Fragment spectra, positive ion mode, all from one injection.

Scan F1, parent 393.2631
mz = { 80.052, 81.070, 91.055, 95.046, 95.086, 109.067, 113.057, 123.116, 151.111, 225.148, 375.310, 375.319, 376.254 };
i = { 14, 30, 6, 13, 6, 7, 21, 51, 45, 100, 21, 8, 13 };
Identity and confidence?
Ion formula C23H37O5+; adduct and structure open. Retention time: 486 s.
Peak formulas, by exact mass: 225.148 = C13H21O3+ | 151.111 = C10H15O+ | 123.116 = C9H15+ | 95.086 = C7H11+ | 91.055 = C7H7+ | 81.070 = C6H9+
Chance of each structure: O=C(OCC(O)COC(=O)C1CCC2CCCC2C1)C1CCC2CCCC2C1 as [M+H]+, p=12% | O=C(OCC(O)COC(=O)C1CC2CCCCC2C1)C1CC2CCCCC2C1 as [M+H]+, p=11% | ornoprostil, CCCCC(C)CC(O)C=CC1C(O)CC(=O)C1CC(=O)CCCCC(=O)OC as [M+H-H2O]+, p=3% | other, p=74%

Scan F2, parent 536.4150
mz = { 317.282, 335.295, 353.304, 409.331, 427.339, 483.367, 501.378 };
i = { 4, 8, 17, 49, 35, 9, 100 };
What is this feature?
Ion C28H58NO8+, likely [M+NH4]+ of C28H54O8; structure open. Likely class: Glycerolipids. Retention time: 486 s.
Peak formulas, by exact mass: 501.378 = C28H53O7+ (loss of H2O + NH3) | 483.367 = C28H51O6+ (loss of 2 H2O + NH3) | 427.339 = C25H47O5+ | 409.331 = C25H45O4+
Chance of each structure for C28H54O8 [M+NH4]+: O=C(CCCCCCCCCCCCCCCCCCCCC(=O)OCC(O)CO)OCC(O)CO (in silico), p=15% | O=C(CCCCCCCCCCCCCCCCCCCCC(=O)OC(CO)CO)OC(CO)CO (in silico), p=5% | CC(C)CCCCCCCCCCCCCCCC(CC(=O)OCC(O)CO)C(=O)OCC(O)CO, p=5% | other, p=75%

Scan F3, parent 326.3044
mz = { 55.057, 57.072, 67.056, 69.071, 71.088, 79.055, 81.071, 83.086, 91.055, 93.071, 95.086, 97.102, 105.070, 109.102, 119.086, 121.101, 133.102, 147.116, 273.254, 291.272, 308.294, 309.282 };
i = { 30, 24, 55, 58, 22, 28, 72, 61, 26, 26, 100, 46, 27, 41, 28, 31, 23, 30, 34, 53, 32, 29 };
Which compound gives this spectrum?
Ion formula C20H40NO2+; adduct and structure open. Retention time: 487 s.
Peak formulas, by exact mass: 308.294 = C20H38NO+ (loss of H2O) | 147.116 = C11H15+ | 133.102 = C10H13+ | 121.101 = C9H13+ | 119.086 = C9H11+ | 109.102 = C8H13+ | 105.070 = C8H9+ | 97.102 = C7H13+ | 95.086 = C7H11+ | 93.071 = C7H9+ | 91.055 = C7H7+ | 83.086 = C6H11+ | 81.071 = C6H9+ | 79.055 = C6H7+ | 69.071 = C5H9+

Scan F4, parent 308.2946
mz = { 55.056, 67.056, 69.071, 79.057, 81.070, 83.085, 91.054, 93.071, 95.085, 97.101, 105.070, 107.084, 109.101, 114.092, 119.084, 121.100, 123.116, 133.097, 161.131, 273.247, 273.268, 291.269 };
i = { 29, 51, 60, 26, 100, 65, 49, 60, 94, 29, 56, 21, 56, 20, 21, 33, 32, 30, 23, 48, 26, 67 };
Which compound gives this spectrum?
Ion formula C20H38NO+; adduct and structure open. Possibly an in-source product of F3. Retention time: 490 s.
Peak formulas, by exact mass: 291.269 = C20H35O+ (loss of NH3) | 123.116 = C9H15+ | 114.092 = C6H12NO+ | 109.101 = C8H13+ | 105.070 = C8H9+ | 97.101 = C7H13+ | 95.085 = C7H11+ | 91.054 = C7H7+ | 83.085 = C6H11+ | 81.070 = C6H9+ | 69.071 = C5H9+ | 67.056 = C5H7+

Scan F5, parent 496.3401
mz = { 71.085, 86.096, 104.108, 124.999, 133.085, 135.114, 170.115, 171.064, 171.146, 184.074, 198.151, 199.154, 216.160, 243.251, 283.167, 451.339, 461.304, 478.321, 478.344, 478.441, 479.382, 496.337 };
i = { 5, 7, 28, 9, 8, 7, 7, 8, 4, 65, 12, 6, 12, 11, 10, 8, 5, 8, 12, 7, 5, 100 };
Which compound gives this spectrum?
lysophosphatidylcholine; LPC 16:0; C24H50NO7P; [M+H]+. The spectrum gives chain length, not branching or attachment site. Retention time: 492 s.
Peak formulas, by exact mass: 496.337 = C24H51NO7P+ precursor | 461.304 = C24H46O6P+ (loss of H2O + NH3) | 283.167 = C12H28O5P+ | 216.160 = C11H22NO3+ | 171.064 = C8H11O4+ | 124.999 = C2H6O4P+ | 104.108 = C5H14NO+ | 86.096 = C5H12N+ | 71.085 = C5H11+

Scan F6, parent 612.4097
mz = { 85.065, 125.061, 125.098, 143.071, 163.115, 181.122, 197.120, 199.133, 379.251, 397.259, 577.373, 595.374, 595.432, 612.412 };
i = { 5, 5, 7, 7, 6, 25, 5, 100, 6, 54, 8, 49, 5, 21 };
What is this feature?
Ion C33H58NO9+, likely [M+NH4]+ of C33H54O9; structure open. Likely class: Macrolides and analogues. Retention time: 492 s.
Peak formulas, by exact mass: 577.373 = C33H53O8+ (loss of H2O + NH3) | 397.259 = C22H37O6+ | 379.251 = C22H35O5+ | 199.133 = C11H19O3+ | 181.122 = C11H17O2+ | 143.071 = C7H11O3+ | 125.061 = C7H9O2+ | 85.065 = C5H9O+
Chance of each structure for C33H54O9 [M+NH4]+: CCC1CC2CCC(O2)C(C)C(=O)OC(CC)CC2CCC(O2)C(C)C(=O)OC(CC)CC2CCC(O2)C(C)C(=O)O1 (in silico), p=15% | other, p=85%

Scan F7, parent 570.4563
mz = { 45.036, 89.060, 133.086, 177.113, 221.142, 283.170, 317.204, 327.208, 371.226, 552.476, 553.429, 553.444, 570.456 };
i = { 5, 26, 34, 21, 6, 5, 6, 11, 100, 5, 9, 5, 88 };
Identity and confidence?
Ion C29H64NO9+, likely [M+NH4]+ of C29H60O9; structure open. Retention time: 493 s.
Peak formulas, by exact mass: 570.456 = C29H64NO9+ precursor | 553.429 = C29H61O9+ (loss of NH3) | 371.226 = C16H35O9+ | 177.113 = C8H17O4+ | 133.086 = C6H13O3+ | 89.060 = C4H9O2+
Chance of each structure for C29H60O9 [M+NH4]+: CCCCCCCCCCCC(C)OCCOCCOCCOCCOCCOCCOCCOCCO, p=23% | CCCCCCCCCCCCCOCCOCCOCCOCCOCCOCCOCCOCCO, p=6% | CCCCCCC(CCCCCC)OCCOCCOCCOCCOCCOCCOCCOCCO (in silico), p=3% | other, p=68%

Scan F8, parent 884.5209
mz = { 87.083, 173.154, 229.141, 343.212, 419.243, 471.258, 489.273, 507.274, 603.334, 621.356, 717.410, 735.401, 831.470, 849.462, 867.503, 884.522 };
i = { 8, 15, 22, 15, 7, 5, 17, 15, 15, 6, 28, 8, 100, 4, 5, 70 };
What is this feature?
Ion formula C42H78NO18+; adduct and structure open. Likely class: Peptidomimetics. Retention time: 493 s.
Peak formulas, by exact mass: 884.522 = C42H78NO18+ precursor | 867.503 = C42H75O18+ (loss of NH3) | 831.470 = C42H71O16+ (loss of 2 H2O + NH3) | 735.401 = C32H63O18+ | 603.334 = C30H51O12+ | 489.273 = C24H41O10+ | 471.258 = C24H39O9+ | 419.243 = C24H35O6+ | 343.212 = C18H31O6+ | 173.154 = C10H21O2+

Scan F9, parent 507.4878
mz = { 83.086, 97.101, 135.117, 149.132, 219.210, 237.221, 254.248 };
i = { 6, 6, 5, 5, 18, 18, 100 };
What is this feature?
Ion formula C32H63N2O2+; adduct and structure open. Retention time: 494 s.
Peak formulas, by exact mass: 254.248 = C16H32NO+ | 237.221 = C16H29O+ | 219.210 = C16H27+ | 149.132 = C11H17+ | 135.117 = C10H15+ | 97.101 = C7H13+ | 83.086 = C6H11+

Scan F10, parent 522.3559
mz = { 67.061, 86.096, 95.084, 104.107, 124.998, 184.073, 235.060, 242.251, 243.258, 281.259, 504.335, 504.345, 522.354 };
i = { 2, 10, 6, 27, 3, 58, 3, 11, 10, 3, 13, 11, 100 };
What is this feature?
LPC 18:1, C26H52NO7P, [M+H]+; lysophosphatidylcholine by its class-specific fragments. Double-bond position and branching are not determined. Retention time: 495 s.
Peak formulas, by exact mass: 522.354 = C26H53NO7P+ precursor | 504.345 = C26H51NO6P+ (loss of H2O) | 184.073 = C5H15NO4P+ | 124.998 = C2H6O4P+ | 104.107 = C5H14NO+ | 95.084 = C7H11+ | 86.096 = C5H12N+

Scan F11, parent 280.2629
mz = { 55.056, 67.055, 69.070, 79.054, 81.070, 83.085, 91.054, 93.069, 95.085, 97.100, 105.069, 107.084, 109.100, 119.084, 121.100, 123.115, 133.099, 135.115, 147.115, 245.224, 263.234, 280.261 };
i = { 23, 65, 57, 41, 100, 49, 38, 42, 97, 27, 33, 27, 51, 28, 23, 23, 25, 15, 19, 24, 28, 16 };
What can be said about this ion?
Ion formula C18H34NO+; adduct and structure open. Likely class: Fatty Acyls. Retention time: 499 s.
Peak formulas, by exact mass: 280.261 = C18H34NO+ precursor | 121.100 = C9H13+ | 119.084 = C9H11+ | 109.100 = C8H13+ | 107.084 = C8H11+ | 105.069 = C8H9+ | 97.100 = C7H13+ | 95.085 = C7H11+ | 93.069 = C7H9+ | 91.054 = C7H7+ | 83.085 = C6H11+ | 81.070 = C6H9+ | 79.054 = C6H7+ | 69.070 = C5H9+ | 67.055 = C5H7+ | 55.056 = C4H7+

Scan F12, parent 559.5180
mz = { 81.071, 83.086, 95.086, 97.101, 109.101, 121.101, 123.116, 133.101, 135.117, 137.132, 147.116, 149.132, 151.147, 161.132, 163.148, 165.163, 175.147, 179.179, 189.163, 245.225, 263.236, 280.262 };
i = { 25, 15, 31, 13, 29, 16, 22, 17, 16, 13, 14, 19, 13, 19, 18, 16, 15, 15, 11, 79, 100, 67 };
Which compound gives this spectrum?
Ion formula C36H67N2O2+; adduct and structure open. Retention time: 499 s.
Peak formulas, by exact mass: 280.262 = C18H34NO+ | 263.236 = C18H31O+ | 245.225 = C18H29+ | 189.163 = C14H21+ | 179.179 = C13H23+ | 175.147 = C13H19+ | 165.163 = C12H21+ | 163.148 = C12H19+ | 161.132 = C12H17+ | 151.147 = C11H19+ | 149.132 = C11H17+ | 147.116 = C11H15+ | 137.132 = C10H17+ | 135.117 = C10H15+ | 133.101 = C10H13+ | 123.116 = C9H15+ | 121.101 = C9H13+ | 109.101 = C8H13+ | 97.101 = C7H13+ | 95.086 = C7H11+ | 83.086 = C6H11+ | 81.071 = C6H9+

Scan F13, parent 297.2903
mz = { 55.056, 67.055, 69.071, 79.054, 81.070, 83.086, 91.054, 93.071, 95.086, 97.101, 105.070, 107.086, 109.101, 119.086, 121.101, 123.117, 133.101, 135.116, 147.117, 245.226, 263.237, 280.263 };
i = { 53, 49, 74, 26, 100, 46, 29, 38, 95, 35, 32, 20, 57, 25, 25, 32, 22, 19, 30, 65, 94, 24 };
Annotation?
Ion formula C18H37N2O+; adduct and structure open. Another ion of the same compound would help confirm this. Retention time: 500 s.
Peak formulas, by exact mass: 280.263 = C18H34NO+ (loss of NH3) | 147.117 = C11H15+ | 135.116 = C10H15+ | 133.101 = C10H13+ | 123.117 = C9H15+ | 121.101 = C9H13+ | 119.086 = C9H11+ | 109.101 = C8H13+ | 107.086 = C8H11+ | 105.070 = C8H9+ | 97.101 = C7H13+ | 95.086 = C7H11+ | 93.071 = C7H9+ | 91.054 = C7H7+ | 83.086 = C6H11+ | 81.070 = C6H9+ | 79.054 = C6H7+ | 69.071 = C5H9+ | 67.055 = C5H7+

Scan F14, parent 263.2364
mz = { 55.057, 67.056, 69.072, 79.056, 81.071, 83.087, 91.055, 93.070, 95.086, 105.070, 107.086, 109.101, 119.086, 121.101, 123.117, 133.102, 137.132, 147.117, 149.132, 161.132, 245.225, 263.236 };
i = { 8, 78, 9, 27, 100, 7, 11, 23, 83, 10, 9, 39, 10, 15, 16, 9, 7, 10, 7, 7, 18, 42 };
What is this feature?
Ion formula C18H31O+; adduct and structure open. Likely class: Fatty Acyls. Retention time: 504 s.
Peak formulas, by exact mass: 263.236 = C18H31O+ precursor | 245.225 = C18H29+ (loss of H2O) | 161.132 = C12H17+ | 149.132 = C11H17+ | 147.117 = C11H15+ | 137.132 = C10H17+ | 133.102 = C10H13+ | 123.117 = C9H15+ | 121.101 = C9H13+ | 119.086 = C9H11+ | 109.101 = C8H13+ | 107.086 = C8H11+ | 105.070 = C8H9+ | 95.086 = C7H11+ | 93.070 = C7H9+ | 91.055 = C7H7+ | 83.087 = C6H11+ | 81.071 = C6H9+ | 79.056 = C6H7+

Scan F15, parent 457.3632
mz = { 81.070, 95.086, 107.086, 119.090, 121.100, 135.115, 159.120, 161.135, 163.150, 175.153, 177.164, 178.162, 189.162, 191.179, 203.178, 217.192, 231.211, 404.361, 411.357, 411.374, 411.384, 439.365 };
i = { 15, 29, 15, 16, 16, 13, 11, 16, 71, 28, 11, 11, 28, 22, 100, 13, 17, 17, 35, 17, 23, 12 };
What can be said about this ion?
Ion C30H49O3+, likely [M+H]+ of C30H48O3; structure open. Likely class: Prenol lipids. Retention time: 508 s.
Peak formulas, by exact mass: 231.211 = C17H27+ | 203.178 = C15H23+ | 191.179 = C14H23+ | 189.162 = C14H21+ | 177.164 = C13H21+ | 163.150 = C12H19+ | 121.100 = C9H13+ | 107.086 = C8H11+ | 95.086 = C7H11+ | 81.070 = C6H9+
Chance of each structure for C30H48O3 [M+H]+: Oleanolic acid, CC1(C)CCC2(C(=O)O)CCC3(C)C(=CCC4C5(C)CCC(O)C(C)(C)C5CCC43C)C2C1, p=30% | Ursolic acid, CC1CCC2(C(=O)O)CCC3(C)C(=CCC4C5(C)CCC(O)C(C)(C)C5CCC43C)C2C1C, p=15% | CC(C)=C1CCC2(C(=O)O)CCC3(C)C(CCC4C5(C)CCC(O)C(C)(C)C5CCC43C)C12, p=8% | 28-oxoallobetulin, CC1(C)CCC23CCC4(C)C(CCC5C6(C)CCC(O)C(C)(C)C6CCC54C)C2C1OC3=O, p=4% | Maprounic acid, CC1(C)CCC2(C(=O)O)CC=C3C(C)(CCC4C3(C)CCC3C(C)(C)C(O)CCC43C)C2C1, p=3% | other, p=40%

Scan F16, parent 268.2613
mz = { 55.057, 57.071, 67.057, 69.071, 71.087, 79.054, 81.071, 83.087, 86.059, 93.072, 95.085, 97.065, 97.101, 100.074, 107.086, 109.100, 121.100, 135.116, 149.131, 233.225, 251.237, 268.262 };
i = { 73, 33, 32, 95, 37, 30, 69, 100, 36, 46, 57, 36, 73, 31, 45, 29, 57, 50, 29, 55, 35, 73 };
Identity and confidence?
Ion formula C17H34NO+; adduct and structure open. Likely class: Fatty Acyls. Retention time: 517 s.
Peak formulas, by exact mass: 268.262 = C17H34NO+ precursor | 251.237 = C17H31O+ (loss of NH3) | 233.225 = C17H29+ (loss of H2O + NH3) | 135.116 = C10H15+ | 121.100 = C9H13+ | 109.100 = C8H13+ | 107.086 = C8H11+ | 97.101 = C7H13+ | 97.065 = C6H9O+ | 95.085 = C7H11+ | 86.059 = C4H8NO+ | 83.087 = C6H11+ | 81.071 = C6H9+ | 79.054 = C6H7+ | 71.087 = C5H11+ | 69.071 = C5H9+ | 57.071 = C4H9+

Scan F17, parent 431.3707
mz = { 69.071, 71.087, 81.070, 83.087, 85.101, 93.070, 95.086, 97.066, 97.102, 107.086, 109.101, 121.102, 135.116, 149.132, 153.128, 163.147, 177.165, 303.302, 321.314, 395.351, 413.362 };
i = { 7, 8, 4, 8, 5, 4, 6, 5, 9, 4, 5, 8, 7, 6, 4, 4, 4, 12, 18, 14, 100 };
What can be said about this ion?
Ion C25H51O5+, likely [M+H]+ of C25H50O5; structure open. Likely class: Fatty Acyls. Retention time: 519 s.
Peak formulas, by exact mass: 413.362 = C25H49O4+ (loss of H2O) | 395.351 = C25H47O3+ (loss of 2 H2O) | 321.314 = C22H41O+ | 303.302 = C22H39+ | 177.165 = C13H21+ | 163.147 = C12H19+ | 153.128 = C10H17O+ | 149.132 = C11H17+ | 135.116 = C10H15+ | 121.102 = C9H13+ | 109.101 = C8H13+ | 107.086 = C8H11+ | 97.102 = C7H13+ | 97.066 = C6H9O+ | 95.086 = C7H11+ | 93.070 = C7H9+ | 85.101 = C6H13+ | 83.087 = C6H11+ | 81.070 = C6H9+ | 69.071 = C5H9+

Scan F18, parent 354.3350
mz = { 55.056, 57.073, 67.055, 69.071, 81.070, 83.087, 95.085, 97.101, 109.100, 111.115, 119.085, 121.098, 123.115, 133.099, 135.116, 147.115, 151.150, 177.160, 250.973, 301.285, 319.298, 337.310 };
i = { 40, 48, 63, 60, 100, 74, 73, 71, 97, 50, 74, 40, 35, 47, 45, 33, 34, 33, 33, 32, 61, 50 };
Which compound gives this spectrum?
Ion formula C22H44NO2+; adduct and structure open. Retention time: 521 s.
Peak formulas, by exact mass: 337.310 = C22H41O2+ (loss of NH3) | 319.298 = C22H39O+ (loss of H2O + NH3) | 135.116 = C10H15+ | 119.085 = C9H11+ | 109.100 = C8H13+ | 97.101 = C7H13+ | 95.085 = C7H11+ | 83.087 = C6H11+ | 81.070 = C6H9+ | 69.071 = C5H9+ | 67.055 = C5H7+

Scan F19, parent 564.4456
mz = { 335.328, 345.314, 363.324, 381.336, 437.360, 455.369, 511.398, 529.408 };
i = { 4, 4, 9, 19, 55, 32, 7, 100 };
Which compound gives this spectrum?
Ion C30H62NO8+, likely [M+NH4]+ of C30H58O8; structure open. Retention time: 521 s.
Peak formulas, by exact mass: 529.408 = C30H57O7+ (loss of H2O + NH3) | 511.398 = C30H55O6+ (loss of 2 H2O + NH3) | 455.369 = C27H51O5+ | 437.360 = C27H49O4+
Chance of each structure for C30H58O8 [M+NH4]+: bis(2,3-dihydroxypropyl) tetracosanedioate, O=C(CCCCCCCCCCCCCCCCCCCCCCC(=O)OCC(O)CO)OCC(O)CO, p=49% | O=C(CCCCCCCCCCCCCCCCCCCCCCC(=O)OC(CO)CO)OC(CO)CO (in silico), p=3% | other, p=48%

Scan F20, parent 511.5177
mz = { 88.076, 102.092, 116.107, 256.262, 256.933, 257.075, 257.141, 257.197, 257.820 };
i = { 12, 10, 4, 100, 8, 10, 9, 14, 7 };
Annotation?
Ion formula C32H67N2O2+; adduct and structure open. Likely class: Fatty Acyls. Retention time: 524 s.
Peak formulas, by exact mass: 256.262 = C16H34NO+ | 116.107 = C6H14NO+ | 102.092 = C5H12NO+ | 88.076 = C4H10NO+

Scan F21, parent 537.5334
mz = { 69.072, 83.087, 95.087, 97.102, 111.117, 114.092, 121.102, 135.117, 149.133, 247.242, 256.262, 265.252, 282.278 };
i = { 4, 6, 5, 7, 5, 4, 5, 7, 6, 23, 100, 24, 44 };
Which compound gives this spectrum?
Ion formula C34H69N2O2+; adduct and structure open. Retention time: 524 s.
Peak formulas, by exact mass: 282.278 = C18H36NO+ | 265.252 = C18H33O+ | 256.262 = C16H34NO+ | 247.242 = C18H31+ | 149.133 = C11H17+ | 135.117 = C10H15+ | 121.102 = C9H13+ | 114.092 = C6H12NO+ | 111.117 = C8H15+ | 97.102 = C7H13+ | 95.087 = C7H11+ | 83.087 = C6H11+

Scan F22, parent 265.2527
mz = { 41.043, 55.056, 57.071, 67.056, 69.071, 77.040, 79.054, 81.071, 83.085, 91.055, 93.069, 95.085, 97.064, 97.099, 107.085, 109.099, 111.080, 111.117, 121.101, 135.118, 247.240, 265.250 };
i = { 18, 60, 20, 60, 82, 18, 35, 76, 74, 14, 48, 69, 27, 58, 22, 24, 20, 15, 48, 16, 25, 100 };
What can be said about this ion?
Ion C18H33O+, likely [M+H-H2O]+ of C18H34O2; structure open. Likely class: Fatty Acyls. Retention time: 525 s.
Peak formulas, by exact mass: 265.250 = C18H33O+ precursor | 135.118 = C10H15+ | 121.101 = C9H13+ | 111.117 = C8H15+ | 111.080 = C7H11O+ | 107.085 = C8H11+ | 97.064 = C6H9O+ | 95.085 = C7H11+ | 93.069 = C7H9+ | 91.055 = C7H7+ | 83.085 = C6H11+ | 81.071 = C6H9+ | 79.054 = C6H7+ | 69.071 = C5H9+ | 67.056 = C5H7+ | 57.071 = C4H9+

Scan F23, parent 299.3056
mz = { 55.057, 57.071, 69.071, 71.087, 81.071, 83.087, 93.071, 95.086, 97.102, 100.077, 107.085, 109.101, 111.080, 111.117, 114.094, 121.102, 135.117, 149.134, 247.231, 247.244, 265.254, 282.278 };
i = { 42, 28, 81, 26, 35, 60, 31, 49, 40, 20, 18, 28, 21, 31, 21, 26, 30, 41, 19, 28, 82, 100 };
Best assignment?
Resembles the [M+H]+ spectrum of FA 18:1 amide (m/z 282.2791); the precursor differs by +H3N. Ion formula C18H39N2O+. Suggests ammonia added, most simply the ammonium adduct of the same compound. Treat the relationship as a lead only. Retention time: 526 s.
Peak formulas, by exact mass: 282.278 = C18H36NO+ (loss of NH3) | 149.134 = C11H17+ | 135.117 = C10H15+ | 121.102 = C9H13+ | 111.117 = C8H15+ | 111.080 = C7H11O+ | 109.101 = C8H13+ | 107.085 = C8H11+ | 100.077 = C5H10NO+ | 97.102 = C7H13+ | 95.086 = C7H11+ | 93.071 = C7H9+ | 83.087 = C6H11+ | 81.071 = C6H9+ | 69.071 = C5H9+ | 57.071 = C4H9+

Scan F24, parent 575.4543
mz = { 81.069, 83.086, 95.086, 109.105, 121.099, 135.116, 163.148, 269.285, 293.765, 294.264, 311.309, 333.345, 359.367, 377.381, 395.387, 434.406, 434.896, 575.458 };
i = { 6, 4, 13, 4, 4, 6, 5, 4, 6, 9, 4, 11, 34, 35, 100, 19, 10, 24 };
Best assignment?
Ion C32H63O8+, likely [M+H]+ of C32H62O8; structure open. Likely class: Fatty Acyls. Retention time: 527 s.
Peak formulas, by exact mass: 575.458 = C32H63O8+ precursor | 395.387 = C26H51O2+ | 377.381 = C26H49O+ | 269.285 = C18H37O+ | 163.148 = C12H19+ | 135.116 = C10H15+ | 95.086 = C7H11+ | 83.086 = C6H11+ | 81.069 = C6H9+
Chance of each structure for C32H62O8 [M+H]+: 1-(O-Glucopyranosyl)-3-keto-25R-hexacosanol, CC(O)CCCCCCCCCCCCCCCCCCCCCC(=O)CCOC1OC(CO)C(O)C(O)C1O, p=32% | other, p=68%

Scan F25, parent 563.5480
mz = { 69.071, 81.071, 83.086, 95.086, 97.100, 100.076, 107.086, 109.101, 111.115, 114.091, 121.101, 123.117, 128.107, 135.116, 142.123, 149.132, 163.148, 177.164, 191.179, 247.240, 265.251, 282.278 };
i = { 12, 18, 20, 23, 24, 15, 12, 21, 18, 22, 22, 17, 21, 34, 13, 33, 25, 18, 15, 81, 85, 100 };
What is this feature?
Ion formula C36H71N2O2+; adduct and structure open. Likely class: Fatty Acyls. Retention time: 528 s.
Peak formulas, by exact mass: 282.278 = C18H36NO+ | 265.251 = C18H33O+ | 191.179 = C14H23+ | 177.164 = C13H21+ | 163.148 = C12H19+ | 149.132 = C11H17+ | 142.123 = C8H16NO+ | 135.116 = C10H15+ | 128.107 = C7H14NO+ | 123.117 = C9H15+ | 121.101 = C9H13+ | 114.091 = C6H12NO+ | 109.101 = C8H13+ | 107.086 = C8H11+ | 100.076 = C5H10NO+ | 97.100 = C7H13+ | 95.086 = C7H11+ | 83.086 = C6H11+ | 81.071 = C6H9+ | 69.071 = C5H9+

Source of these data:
Source given for the study: unidentified soil organisms
MS platform: TripleTOF 5600
Sample: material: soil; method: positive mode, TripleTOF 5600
Project: Nitrogen deposition soil samples
